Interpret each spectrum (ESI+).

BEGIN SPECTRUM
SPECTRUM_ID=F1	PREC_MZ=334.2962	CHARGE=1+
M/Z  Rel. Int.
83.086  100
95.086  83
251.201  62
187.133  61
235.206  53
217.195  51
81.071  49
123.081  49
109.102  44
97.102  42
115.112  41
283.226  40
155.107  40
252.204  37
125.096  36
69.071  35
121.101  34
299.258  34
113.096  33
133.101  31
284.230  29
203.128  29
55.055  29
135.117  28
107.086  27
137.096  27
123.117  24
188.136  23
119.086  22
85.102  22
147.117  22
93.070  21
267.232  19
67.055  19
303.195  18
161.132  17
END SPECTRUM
Likely formula C18H36O4 ([M+NH4]+, ion C18H40NO4+). Retention time: 10.8 min.
Peak assignments: 55.055 = C4H7+; 67.055 = C5H7+; 69.071 = C5H9+; 81.071 = C6H9+; 83.086 = C6H11+; 85.102 = C6H13+; 93.070 = C7H9+; 95.086 = C7H11+; 97.102 = C7H13+; 107.086 = C8H11+; 109.102 = C8H13+; 113.096 = C7H13O+; 115.112 = C7H15O+; 119.086 = C9H11+; 121.101 = C9H13+; 123.081 = C8H11O+; 123.117 = C9H15+; 125.096 = C8H13O+; 133.101 = C10H13+; 135.117 = C10H15+; 137.096 = C9H13O+; 147.117 = C11H15+; 155.107 = C9H15O2+; 161.132 = C12H17+; 217.195 = C16H25+; 235.206 = C16H27O+ loss of C2H13NO3; 267.232 = C17H31O2+ loss of CH9NO2; 299.258 = C18H35O3+ loss of H2O + NH3

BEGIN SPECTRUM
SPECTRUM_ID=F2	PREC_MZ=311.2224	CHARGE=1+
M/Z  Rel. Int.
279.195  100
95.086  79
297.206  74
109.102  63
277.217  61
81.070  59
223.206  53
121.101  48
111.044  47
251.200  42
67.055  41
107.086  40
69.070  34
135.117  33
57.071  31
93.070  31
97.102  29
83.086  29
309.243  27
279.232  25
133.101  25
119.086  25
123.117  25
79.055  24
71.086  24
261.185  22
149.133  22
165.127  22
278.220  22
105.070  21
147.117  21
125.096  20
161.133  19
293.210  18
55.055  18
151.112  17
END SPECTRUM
The ion is C18H31O4+. Retention time: 10.8 min.
Peak assignments: 55.055 = C4H7+; 57.071 = C4H9+; 67.055 = C5H7+; 69.070 = C5H9+; 71.086 = C5H11+; 79.055 = C6H7+; 81.070 = C6H9+; 83.086 = C6H11+; 93.070 = C7H9+; 95.086 = C7H11+; 97.102 = C7H13+; 105.070 = C8H9+; 107.086 = C8H11+; 109.102 = C8H13+; 111.044 = C6H7O2+; 119.086 = C9H11+; 121.101 = C9H13+; 123.117 = C9H15+; 125.096 = C8H13O+; 133.101 = C10H13+; 135.117 = C10H15+; 147.117 = C11H15+; 149.133 = C11H17+; 151.112 = C10H15O+; 161.133 = C12H17+; 165.127 = C11H17O+; 223.206 = C15H27O+ loss of C3H4O3; 251.200 = C16H27O2+ loss of C2H4O2; 261.185 = C17H25O2+ loss of CH6O2; 279.195 = C17H27O3+ loss of CH4O; 297.206 = C17H29O4+ loss of CH2

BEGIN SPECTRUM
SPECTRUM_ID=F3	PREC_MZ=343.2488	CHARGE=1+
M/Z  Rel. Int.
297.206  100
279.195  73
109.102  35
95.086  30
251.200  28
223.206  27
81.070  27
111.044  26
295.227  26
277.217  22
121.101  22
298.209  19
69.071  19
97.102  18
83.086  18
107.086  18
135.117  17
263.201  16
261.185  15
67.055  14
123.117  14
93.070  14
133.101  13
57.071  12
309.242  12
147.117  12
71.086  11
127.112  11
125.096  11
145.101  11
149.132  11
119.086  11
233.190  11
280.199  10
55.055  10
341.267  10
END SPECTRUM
Likely formula C19H34O5 ([M+H]+, ion C19H35O5+). Retention time: 10.8 min.
Peak assignments: 55.055 = C4H7+; 57.071 = C4H9+; 67.055 = C5H7+; 69.071 = C5H9+; 71.086 = C5H11+; 81.070 = C6H9+; 83.086 = C6H11+; 93.070 = C7H9+; 95.086 = C7H11+; 97.102 = C7H13+; 107.086 = C8H11+; 109.102 = C8H13+; 111.044 = C6H7O2+; 119.086 = C9H11+; 121.101 = C9H13+; 123.117 = C9H15+; 125.096 = C8H13O+; 127.112 = C8H15O+; 133.101 = C10H13+; 135.117 = C10H15+; 145.101 = C11H13+; 147.117 = C11H15+; 149.132 = C11H17+; 223.206 = C15H27O+; 233.190 = C16H25O+; 251.200 = C16H27O2+ loss of C3H8O3; 261.185 = C17H25O2+ loss of C2H10O3; 263.201 = C17H27O2+ loss of C2H8O3; 277.217 = C18H29O2+ loss of CH6O3; 279.195 = C17H27O3+ loss of C2H8O2; 295.227 = C18H31O3+ loss of CH4O2; 297.206 = C17H29O4+ loss of C2H6O

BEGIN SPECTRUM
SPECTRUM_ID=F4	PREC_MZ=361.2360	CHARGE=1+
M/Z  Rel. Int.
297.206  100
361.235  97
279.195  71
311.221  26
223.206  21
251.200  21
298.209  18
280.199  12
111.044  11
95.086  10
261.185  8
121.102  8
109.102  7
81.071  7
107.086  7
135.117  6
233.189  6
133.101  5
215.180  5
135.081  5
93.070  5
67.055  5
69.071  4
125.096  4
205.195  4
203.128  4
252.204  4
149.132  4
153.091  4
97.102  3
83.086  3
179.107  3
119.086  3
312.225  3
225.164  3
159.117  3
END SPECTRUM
Likely formula C20H34O4 ([M+Na]+, ion C20H34NaO4+). Retention time: 10.8 min.
Peak assignments: 67.055 = C5H7+; 69.071 = C5H9+; 81.071 = C6H9+; 93.070 = C7H9+; 95.086 = C7H11+; 107.086 = C8H11+; 109.102 = C8H13+; 111.044 = C6H7O2+; 121.102 = C9H13+; 125.096 = C8H13O+; 133.101 = C10H13+; 135.081 = C9H11O+; 135.117 = C10H15+; 215.180 = C16H23+; 223.206 = C15H27O+; 251.200 = C16H27O2+; 261.185 = C17H25O2+; 361.235 = C20H34NaO4+ precursor

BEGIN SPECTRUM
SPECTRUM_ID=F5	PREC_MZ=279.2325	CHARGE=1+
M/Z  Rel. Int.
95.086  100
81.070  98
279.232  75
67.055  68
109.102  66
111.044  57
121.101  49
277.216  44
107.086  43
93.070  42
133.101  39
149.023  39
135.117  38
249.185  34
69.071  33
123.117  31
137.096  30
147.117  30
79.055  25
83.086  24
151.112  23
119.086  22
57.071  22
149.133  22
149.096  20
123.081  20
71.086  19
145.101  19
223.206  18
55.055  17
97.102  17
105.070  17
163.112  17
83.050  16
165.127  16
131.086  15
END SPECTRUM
The ion is C18H31O2+. Likely class: Fatty Acyls. May be an in-source fragment of F2. Retention time: 10.8 min.
Peak assignments: 55.055 = C4H7+; 57.071 = C4H9+; 67.055 = C5H7+; 69.071 = C5H9+; 71.086 = C5H11+; 79.055 = C6H7+; 81.070 = C6H9+; 83.050 = C5H7O+; 83.086 = C6H11+; 93.070 = C7H9+; 95.086 = C7H11+; 97.102 = C7H13+; 105.070 = C8H9+; 107.086 = C8H11+; 109.102 = C8H13+; 111.044 = C6H7O2+; 119.086 = C9H11+; 121.101 = C9H13+; 123.081 = C8H11O+; 123.117 = C9H15+; 131.086 = C10H11+; 133.101 = C10H13+; 135.117 = C10H15+; 137.096 = C9H13O+; 145.101 = C11H13+; 147.117 = C11H15+; 149.096 = C10H13O+; 149.133 = C11H17+; 151.112 = C10H15O+; 163.112 = C11H15O+; 165.127 = C11H17O+; 223.206 = C15H27O+ loss of C3H4O; 249.185 = C16H25O2+ loss of C2H6; 279.232 = C18H31O2+ precursor

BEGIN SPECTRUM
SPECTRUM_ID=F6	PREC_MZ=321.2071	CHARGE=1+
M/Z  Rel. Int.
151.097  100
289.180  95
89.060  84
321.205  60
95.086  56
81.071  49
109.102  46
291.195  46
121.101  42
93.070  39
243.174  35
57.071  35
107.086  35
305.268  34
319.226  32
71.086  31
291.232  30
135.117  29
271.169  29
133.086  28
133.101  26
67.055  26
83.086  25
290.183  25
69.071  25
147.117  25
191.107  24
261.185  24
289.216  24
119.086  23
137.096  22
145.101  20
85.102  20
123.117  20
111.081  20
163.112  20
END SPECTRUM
The ion is C19H29O4+. Possibly formed in the source. Retention time: 10.8 min.
Peak assignments: 57.071 = C4H9+; 67.055 = C5H7+; 69.071 = C5H9+; 71.086 = C5H11+; 81.071 = C6H9+; 83.086 = C6H11+; 85.102 = C6H13+; 93.070 = C7H9+; 95.086 = C7H11+; 107.086 = C8H11+; 109.102 = C8H13+; 111.081 = C7H11O+; 119.086 = C9H11+; 121.101 = C9H13+; 123.117 = C9H15+; 133.101 = C10H13+; 135.117 = C10H15+; 137.096 = C9H13O+; 145.101 = C11H13+; 147.117 = C11H15+; 151.097 = C6H15O4+; 163.112 = C11H15O+; 191.107 = C12H15O2+; 243.174 = C17H23O+ loss of C2H6O3; 261.185 = C17H25O2+ loss of C2H4O2; 271.169 = C18H23O2+ loss of CH6O2; 289.180 = C18H25O3+ loss of CH4O; 291.195 = C18H27O3+ loss of CH2O; 321.205 = C19H29O4+ precursor

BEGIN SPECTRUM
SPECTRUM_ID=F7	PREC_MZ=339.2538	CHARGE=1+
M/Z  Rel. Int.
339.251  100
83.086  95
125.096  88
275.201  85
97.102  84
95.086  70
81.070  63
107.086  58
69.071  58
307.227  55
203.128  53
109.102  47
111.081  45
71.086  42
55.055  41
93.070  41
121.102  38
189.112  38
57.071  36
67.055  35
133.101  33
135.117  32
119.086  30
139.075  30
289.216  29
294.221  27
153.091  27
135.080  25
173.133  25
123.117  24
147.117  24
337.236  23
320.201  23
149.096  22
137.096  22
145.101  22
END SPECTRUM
Unassigned. Retention time: 10.9 min.

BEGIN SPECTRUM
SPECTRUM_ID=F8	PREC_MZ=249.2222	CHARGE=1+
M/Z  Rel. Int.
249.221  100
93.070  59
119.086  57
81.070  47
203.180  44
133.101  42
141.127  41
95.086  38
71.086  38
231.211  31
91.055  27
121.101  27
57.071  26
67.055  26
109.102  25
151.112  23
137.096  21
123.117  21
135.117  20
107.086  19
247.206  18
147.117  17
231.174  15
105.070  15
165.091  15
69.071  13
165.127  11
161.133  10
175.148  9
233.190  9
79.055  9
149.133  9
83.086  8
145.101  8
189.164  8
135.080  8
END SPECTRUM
The ion is C17H29O+. Retention time: 10.9 min.
Peak assignments: 57.071 = C4H9+; 67.055 = C5H7+; 69.071 = C5H9+; 71.086 = C5H11+; 79.055 = C6H7+; 81.070 = C6H9+; 83.086 = C6H11+; 91.055 = C7H7+; 93.070 = C7H9+; 95.086 = C7H11+; 105.070 = C8H9+; 107.086 = C8H11+; 109.102 = C8H13+; 119.086 = C9H11+; 121.101 = C9H13+; 123.117 = C9H15+; 133.101 = C10H13+; 135.080 = C9H11O+; 135.117 = C10H15+; 137.096 = C9H13O+; 141.127 = C9H17O+; 147.117 = C11H15+; 149.133 = C11H17+; 151.112 = C10H15O+ loss of C7H14; 161.133 = C12H17+ loss of C5H12O; 165.127 = C11H17O+ loss of C6H12; 175.148 = C13H19+ loss of C4H10O; 189.164 = C14H21+ loss of C3H8O; 203.180 = C15H23+ loss of C2H6O; 231.211 = C17H27+ loss of H2O; 233.190 = C16H25O+ loss of CH4; 249.221 = C17H29O+ precursor

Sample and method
Listed for the study as a whole: Synechococcus, environmental samples
MS platform: Q Exactive HF-X
Preparation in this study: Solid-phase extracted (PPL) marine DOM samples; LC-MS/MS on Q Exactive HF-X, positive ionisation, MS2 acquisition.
Sample metadata: method: positive mode, MS2, Q Exactive HF-X
Title: DOM Interlab-LCMS 2021 - lab 18
